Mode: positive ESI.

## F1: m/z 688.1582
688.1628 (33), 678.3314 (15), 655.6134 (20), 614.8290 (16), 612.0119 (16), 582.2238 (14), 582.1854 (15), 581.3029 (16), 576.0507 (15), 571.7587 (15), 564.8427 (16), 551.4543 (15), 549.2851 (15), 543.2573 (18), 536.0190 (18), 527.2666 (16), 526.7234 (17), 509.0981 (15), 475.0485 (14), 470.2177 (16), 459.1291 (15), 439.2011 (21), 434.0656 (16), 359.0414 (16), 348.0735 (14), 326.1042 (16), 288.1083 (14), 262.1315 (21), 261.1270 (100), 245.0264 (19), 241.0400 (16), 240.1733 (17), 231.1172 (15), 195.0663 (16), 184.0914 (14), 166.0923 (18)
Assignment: Best structure, with high confidence: 3'-Dephosphocoenzyme A, CC(C)(COP(=O)(O)OP(=O)(O)OCC1OC(n2cnc3c(N)ncnc32)C(O)C1O)C(O)C(=O)NCCC(=O)NCCS (C21H35N7O13P2S, [M+H]+). Estimated probability 1.00. Retention 14.4 min.
Structure candidates for C21H35N7O13P2S [M+H]+, most likely first: 1.00 3'-Dephosphocoenzyme A, CC(C)(COP(=O)(O)OP(=O)(O)OCC1OC(n2cnc3c(N)ncnc32)C(O)C1O)C(O)C(=O)NCCC(=O)NCCS | 0.00 not listed

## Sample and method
Organism: Mus musculus
Mass spectrometer: maXis
Run details: material: brain
Study: Autism MIA mouse model 20140808
Accession: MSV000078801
